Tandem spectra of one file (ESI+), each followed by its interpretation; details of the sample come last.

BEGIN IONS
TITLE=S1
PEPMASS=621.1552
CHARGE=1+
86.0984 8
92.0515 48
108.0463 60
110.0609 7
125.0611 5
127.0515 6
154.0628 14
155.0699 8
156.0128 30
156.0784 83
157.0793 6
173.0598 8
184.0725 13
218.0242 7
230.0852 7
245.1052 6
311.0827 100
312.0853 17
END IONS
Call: Composition C24H29N8O8S2+; not identified further. Class: Benzene and substituted derivatives. Estimated probability 0.99. tR 152 s.
Fragment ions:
  86.0984 = C5H12N+
  92.0515 = C6H6N+
  108.0463 = C6H6NO+
  110.0609 = C6H8NO+
  125.0611 = C7H9O2+
  127.0515 = C5H7N2O2+
  154.0628 = C6H8N3O2+
  156.0128 = C6H6NO2S+
  156.0784 = C6H10N3O2+

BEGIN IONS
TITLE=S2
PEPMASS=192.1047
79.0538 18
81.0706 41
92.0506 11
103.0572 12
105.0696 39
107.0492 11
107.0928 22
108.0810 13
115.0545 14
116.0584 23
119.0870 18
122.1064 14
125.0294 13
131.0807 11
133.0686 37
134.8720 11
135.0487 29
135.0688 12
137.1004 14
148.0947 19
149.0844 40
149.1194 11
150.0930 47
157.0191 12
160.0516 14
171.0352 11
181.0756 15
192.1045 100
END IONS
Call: No confident match or formula. tR 147 s.

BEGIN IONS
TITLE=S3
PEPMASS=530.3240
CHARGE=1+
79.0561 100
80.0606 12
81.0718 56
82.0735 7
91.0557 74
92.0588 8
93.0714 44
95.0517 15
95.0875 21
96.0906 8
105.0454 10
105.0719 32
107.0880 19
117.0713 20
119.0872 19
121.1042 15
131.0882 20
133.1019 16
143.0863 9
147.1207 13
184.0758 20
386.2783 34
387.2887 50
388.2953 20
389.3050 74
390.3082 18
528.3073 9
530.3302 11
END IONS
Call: Composition C27H49NO7P+; not identified further. Class: Glycerophospholipids. Estimated probability 0.99. tR 190 s.
Fragment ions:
  79.0561 = C6H7+
  81.0718 = C6H9+
  91.0557 = C7H7+
  93.0714 = C7H9+
  95.0517 = C6H7O+
  95.0875 = C7H11+
  105.0719 = C8H9+
  107.0880 = C8H11+
  117.0713 = C9H9+
  119.0872 = C9H11+
  121.1042 = C9H13+
  131.0882 = C10H11+
  133.1019 = C10H13+
  143.0863 = C11H11+
  530.3302 = C27H49NO7P+ (precursor)

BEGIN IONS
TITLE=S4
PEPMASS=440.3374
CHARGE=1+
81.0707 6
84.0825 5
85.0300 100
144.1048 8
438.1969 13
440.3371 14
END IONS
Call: Fragments are those of a acylcarnitine. Mass fits CAR 18:2;O, C25H45NO5, as [M+H]+. tR 171 s.
Fragment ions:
  81.0707 = C6H9+
  84.0825 = C5H10N+
  85.0300 = C4H5O2+
  144.1048 = C7H14NO2+
  440.3371 = C25H46NO5+ (precursor)

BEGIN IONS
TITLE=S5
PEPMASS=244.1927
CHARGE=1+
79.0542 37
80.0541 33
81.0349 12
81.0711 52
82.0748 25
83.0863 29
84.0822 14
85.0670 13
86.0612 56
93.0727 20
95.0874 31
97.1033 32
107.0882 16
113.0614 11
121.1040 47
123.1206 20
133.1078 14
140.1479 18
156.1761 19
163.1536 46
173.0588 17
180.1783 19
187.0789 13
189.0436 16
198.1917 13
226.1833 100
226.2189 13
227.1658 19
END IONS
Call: Composition C13H26NO3+; not identified further. Estimated probability 0.97. tR 154 s.
Candidates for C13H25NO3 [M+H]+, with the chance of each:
  0.14 N-Undecanoylglycine, CCCCCCCCCCC(=O)NCC(=O)O
  0.86 none of these
Fragment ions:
  79.0542 = C6H7+
  81.0349 = C5H5O+
  81.0711 = C6H9+
  83.0863 = C6H11+
  84.0822 = C5H10N+
  85.0670 = C5H9O+
  86.0612 = C4H8NO+
  93.0727 = C7H9+
  95.0874 = C7H11+
  97.1033 = C7H13+
  107.0882 = C8H11+
  113.0614 = C6H9O2+
  121.1040 = C9H13+
  156.1761 = C10H22N+
  180.1783 = C12H22N+
  226.1833 = C13H24NO2+
  227.1658 = C13H23O3+

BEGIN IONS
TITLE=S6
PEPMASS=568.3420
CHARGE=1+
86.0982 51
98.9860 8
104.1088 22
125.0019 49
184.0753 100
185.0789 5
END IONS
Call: Fragments are those of a lysophosphatidylcholine. Mass fits LPC 22:6, C30H50NO7P, as [M+H]+. tR 188 s.
Fragment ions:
  86.0982 = C5H12N+
  98.9860 = H4O4P+
  104.1088 = C5H14NO+
  184.0753 = C5H15NO4P+

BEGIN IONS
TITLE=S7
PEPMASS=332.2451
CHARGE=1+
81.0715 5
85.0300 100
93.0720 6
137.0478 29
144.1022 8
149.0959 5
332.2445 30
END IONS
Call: acylcarnitine; CAR 10:0;O; C17H33NO5; [M+H]+. tR 149 s.
Fragment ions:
  81.0715 = C6H9+
  85.0300 = C4H5O2+
  93.0720 = C7H9+
  137.0478 = C4H9O5+
  144.1022 = C7H14NO2+
  332.2445 = C17H34NO5+ (precursor)

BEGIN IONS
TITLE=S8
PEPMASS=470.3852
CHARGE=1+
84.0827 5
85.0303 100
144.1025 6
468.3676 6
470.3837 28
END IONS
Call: [M+H]+ of CAR 20:1;O, C27H51NO5 (rule-based lipid annotation). tR 192 s.
Fragment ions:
  84.0827 = C5H10N+
  85.0303 = C4H5O2+
  144.1025 = C7H14NO2+

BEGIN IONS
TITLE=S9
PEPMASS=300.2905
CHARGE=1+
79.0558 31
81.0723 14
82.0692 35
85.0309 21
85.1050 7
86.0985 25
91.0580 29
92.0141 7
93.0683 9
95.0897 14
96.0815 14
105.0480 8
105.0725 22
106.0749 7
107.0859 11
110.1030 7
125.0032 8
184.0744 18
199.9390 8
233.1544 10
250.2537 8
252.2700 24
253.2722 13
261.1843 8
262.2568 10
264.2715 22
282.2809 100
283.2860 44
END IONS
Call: Composition C18H38NO2+; not identified further. Estimated probability 1.00. tR 175 s.
Fragment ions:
  79.0558 = C6H7+
  81.0723 = C6H9+
  85.0309 = C4H5O2+
  86.0985 = C5H12N+
  96.0815 = C6H10N+
  105.0725 = C8H9+
  107.0859 = C8H11+
  250.2537 = C17H32N+
  252.2700 = C17H34N+
  264.2715 = C18H34N+
  282.2809 = C18H36NO+

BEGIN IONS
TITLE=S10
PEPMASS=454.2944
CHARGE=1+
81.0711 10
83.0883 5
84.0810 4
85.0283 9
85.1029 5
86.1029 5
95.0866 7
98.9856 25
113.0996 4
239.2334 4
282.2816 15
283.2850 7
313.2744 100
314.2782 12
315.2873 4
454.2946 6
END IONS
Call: LPE 16:0, C21H44NO7P, [M+H]+; lysophosphatidylethanolamine by its class-specific fragments. tR 182 s.
Fragment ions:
  81.0711 = C6H9+
  84.0810 = C5H10N+
  85.0283 = C4H5O2+
  85.1029 = C6H13+
  95.0866 = C7H11+
  98.9856 = H4O4P+
  282.2816 = C18H36NO+
  313.2744 = C19H37O3+
  454.2946 = C21H45NO7P+ (precursor)

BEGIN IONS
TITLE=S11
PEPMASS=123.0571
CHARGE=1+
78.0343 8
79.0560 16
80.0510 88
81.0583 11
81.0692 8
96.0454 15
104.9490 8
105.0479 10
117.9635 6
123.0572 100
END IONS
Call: C6H6N2O, [M+H]+: Nicotinamide or an isomer (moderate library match). N=C(O)c1cccnc1 Ambiguous: Isonicotinamide (NC(=O)c1ccncc1) fits too. Belongs to Organoheterocyclic compounds / Pyridines and derivatives. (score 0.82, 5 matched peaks). tR 164 s.
Fragment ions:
  78.0343 = C5H4N+
  80.0510 = C5H6N+
  96.0454 = C5H6NO+
  123.0572 = C6H7N2O+ (precursor)

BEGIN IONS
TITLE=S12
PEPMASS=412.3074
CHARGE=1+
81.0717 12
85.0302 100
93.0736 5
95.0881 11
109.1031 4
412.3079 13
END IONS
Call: Lipid: CAR 16:2;O (C23H41NO5, [M+H]+). tR 163 s.
Fragment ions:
  81.0717 = C6H9+
  85.0302 = C4H5O2+
  95.0881 = C7H11+
  109.1031 = C8H13+
  412.3079 = C23H42NO5+ (precursor)

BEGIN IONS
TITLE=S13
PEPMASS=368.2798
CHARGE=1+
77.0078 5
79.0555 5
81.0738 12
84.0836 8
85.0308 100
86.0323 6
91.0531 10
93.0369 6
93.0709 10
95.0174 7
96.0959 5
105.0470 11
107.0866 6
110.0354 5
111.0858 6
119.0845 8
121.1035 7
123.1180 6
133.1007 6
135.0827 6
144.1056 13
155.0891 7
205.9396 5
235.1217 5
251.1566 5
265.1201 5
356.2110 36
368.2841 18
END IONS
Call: Composition C21H38NO4+; not identified further. Class: Fatty Acyls. Estimated probability 0.96. tR 165 s.
Fragment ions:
  79.0555 = C6H7+
  84.0836 = C5H10N+
  85.0308 = C4H5O2+
  93.0709 = C7H9+
  107.0866 = C8H11+
  121.1035 = C9H13+
  123.1180 = C9H15+
  135.0827 = C9H11O+
  155.0891 = C12H11+
  368.2841 = C21H38NO4+ (precursor)

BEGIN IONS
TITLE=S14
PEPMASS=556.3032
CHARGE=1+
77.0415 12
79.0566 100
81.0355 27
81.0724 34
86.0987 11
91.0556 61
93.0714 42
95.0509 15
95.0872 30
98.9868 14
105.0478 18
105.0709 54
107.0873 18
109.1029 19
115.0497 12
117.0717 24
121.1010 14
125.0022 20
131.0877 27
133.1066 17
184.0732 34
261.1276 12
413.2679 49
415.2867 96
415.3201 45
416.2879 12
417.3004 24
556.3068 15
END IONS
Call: Composition C28H47NO8P+; not identified further. Class: Glycerophospholipids. Estimated probability 0.97. tR 190 s.
Fragment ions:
  79.0566 = C6H7+
  81.0355 = C5H5O+
  81.0724 = C6H9+
  86.0987 = C5H12N+
  91.0556 = C7H7+
  93.0714 = C7H9+
  95.0509 = C6H7O+
  95.0872 = C7H11+
  98.9868 = H4O4P+
  105.0709 = C8H9+
  107.0873 = C8H11+
  109.1029 = C8H13+
  117.0717 = C9H9+
  121.1010 = C9H13+
  131.0877 = C10H11+
  556.3068 = C28H47NO8P+ (precursor)

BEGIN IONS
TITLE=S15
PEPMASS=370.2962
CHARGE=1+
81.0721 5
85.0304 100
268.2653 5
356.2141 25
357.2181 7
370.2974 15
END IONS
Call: acylcarnitine; CAR 14:1; C21H39NO4; [M+H]+. The chain is known only by its carbons and double bonds. tR 167 s.
Fragment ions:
  81.0721 = C6H9+
  85.0304 = C4H5O2+
  268.2653 = C17H34NO+
  370.2974 = C21H40NO4+ (precursor)

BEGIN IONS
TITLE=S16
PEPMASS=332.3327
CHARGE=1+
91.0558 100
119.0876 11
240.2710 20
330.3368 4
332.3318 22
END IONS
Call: [M]+ of C23H42N: Benzyl-dimethyl-tetradecylammonium, CCCCCCCCCCCCCC[N+](C)(C)Cc1ccccc1, or an isomer much like it. Class: Benzene and substituted derivatives. Estimated probability 0.94. tR 193 s.
Candidates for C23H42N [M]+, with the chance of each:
  0.94 Benzyl-dimethyl-tetradecylammonium, CCCCCCCCCCCCCC[N+](C)(C)Cc1ccccc1
  0.06 none of these
Fragment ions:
  91.0558 = C7H7+
  119.0876 = C9H11+
  240.2710 = C16H34N+
  332.3318 = C23H42N+ (precursor)

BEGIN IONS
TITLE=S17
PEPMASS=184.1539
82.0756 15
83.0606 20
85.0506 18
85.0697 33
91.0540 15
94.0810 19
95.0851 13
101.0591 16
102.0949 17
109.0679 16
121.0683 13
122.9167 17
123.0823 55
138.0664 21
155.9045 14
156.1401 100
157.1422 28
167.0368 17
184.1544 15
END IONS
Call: No annotation. tR 153 s.

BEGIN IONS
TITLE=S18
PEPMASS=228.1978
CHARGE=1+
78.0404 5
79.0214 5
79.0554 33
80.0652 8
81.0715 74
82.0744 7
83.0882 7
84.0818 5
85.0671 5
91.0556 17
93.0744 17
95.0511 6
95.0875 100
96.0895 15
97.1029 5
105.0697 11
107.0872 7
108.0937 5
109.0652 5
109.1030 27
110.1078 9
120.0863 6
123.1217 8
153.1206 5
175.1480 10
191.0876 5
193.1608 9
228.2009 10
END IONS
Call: Composition C13H26NO2+; not identified further. Estimated probability 0.98. tR 161 s.
Fragment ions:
  79.0554 = C6H7+
  81.0715 = C6H9+
  83.0882 = C6H11+
  84.0818 = C5H10N+
  85.0671 = C5H9O+
  91.0556 = C7H7+
  95.0511 = C6H7O+
  95.0875 = C7H11+
  97.1029 = C7H13+
  105.0697 = C8H9+
  107.0872 = C8H11+
  109.0652 = C7H9O+
  109.1030 = C8H13+
  193.1608 = C13H21O+
  228.2009 = C13H26NO2+ (precursor)

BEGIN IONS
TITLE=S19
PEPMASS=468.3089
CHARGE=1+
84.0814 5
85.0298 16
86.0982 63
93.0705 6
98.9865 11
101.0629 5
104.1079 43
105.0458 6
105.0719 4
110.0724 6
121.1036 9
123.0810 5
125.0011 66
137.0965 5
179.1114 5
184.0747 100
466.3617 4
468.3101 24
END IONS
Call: [M+H]+ of LPC 14:0, C22H46NO7P (rule-based lipid annotation). tR 169 s.
Fragment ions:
  84.0814 = C5H10N+
  85.0298 = C4H5O2+
  86.0982 = C5H12N+
  93.0705 = C7H9+
  98.9865 = H4O4P+
  104.1079 = C5H14NO+
  105.0719 = C8H9+
  121.1036 = C9H13+
  123.0810 = C8H11O+
  137.0965 = C9H13O+
  184.0747 = C5H15NO4P+
  468.3101 = C22H47NO7P+ (precursor)

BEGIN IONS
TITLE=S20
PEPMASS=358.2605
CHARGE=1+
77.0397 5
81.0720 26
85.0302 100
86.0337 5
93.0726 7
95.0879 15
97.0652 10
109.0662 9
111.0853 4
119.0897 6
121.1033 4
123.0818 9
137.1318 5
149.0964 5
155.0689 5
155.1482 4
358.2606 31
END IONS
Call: Level 3: CAR 12:1;O | C19H35NO5 | [M+H]+. tR 152 s.
Fragment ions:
  77.0397 = C6H5+
  81.0720 = C6H9+
  85.0302 = C4H5O2+
  93.0726 = C7H9+
  95.0879 = C7H11+
  97.0652 = C6H9O+
  109.0662 = C7H9O+
  121.1033 = C9H13+
  123.0818 = C8H11O+
  149.0964 = C10H13O+
  358.2606 = C19H36NO5+ (precursor)

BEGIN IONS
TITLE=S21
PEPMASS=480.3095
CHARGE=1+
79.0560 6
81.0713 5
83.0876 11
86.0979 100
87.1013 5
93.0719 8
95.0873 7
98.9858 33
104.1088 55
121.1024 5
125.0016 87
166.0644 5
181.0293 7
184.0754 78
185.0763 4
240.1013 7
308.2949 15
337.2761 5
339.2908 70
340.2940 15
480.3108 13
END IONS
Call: Composition C23H47NO7P+; not identified further. Class: Glycerophospholipids. Estimated probability 1.00. tR 184 s.
Fragment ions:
  79.0560 = C6H7+
  81.0713 = C6H9+
  83.0876 = C6H11+
  86.0979 = C5H12N+
  93.0719 = C7H9+
  95.0873 = C7H11+
  98.9858 = H4O4P+
  104.1088 = C5H14NO+
  121.1024 = C9H13+
  166.0644 = C5H13NO3P+
  184.0754 = C5H15NO4P+
  240.1013 = C8H19NO5P+
  308.2949 = C20H38NO+
  337.2761 = C21H37O3+
  339.2908 = C21H39O3+
  480.3108 = C23H47NO7P+ (precursor)

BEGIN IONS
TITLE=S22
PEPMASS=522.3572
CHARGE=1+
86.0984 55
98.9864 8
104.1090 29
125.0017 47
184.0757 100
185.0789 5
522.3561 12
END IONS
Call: Lipid: LPC 18:1 (C26H52NO7P, [M+H]+). tR 187 s.
Fragment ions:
  86.0984 = C5H12N+
  98.9864 = H4O4P+
  104.1090 = C5H14NO+
  184.0757 = C5H15NO4P+
  522.3561 = C26H53NO7P+ (precursor)

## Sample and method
Organism or sample type: Mus musculus
MS platform: maXis
Material: heart tissue
Health: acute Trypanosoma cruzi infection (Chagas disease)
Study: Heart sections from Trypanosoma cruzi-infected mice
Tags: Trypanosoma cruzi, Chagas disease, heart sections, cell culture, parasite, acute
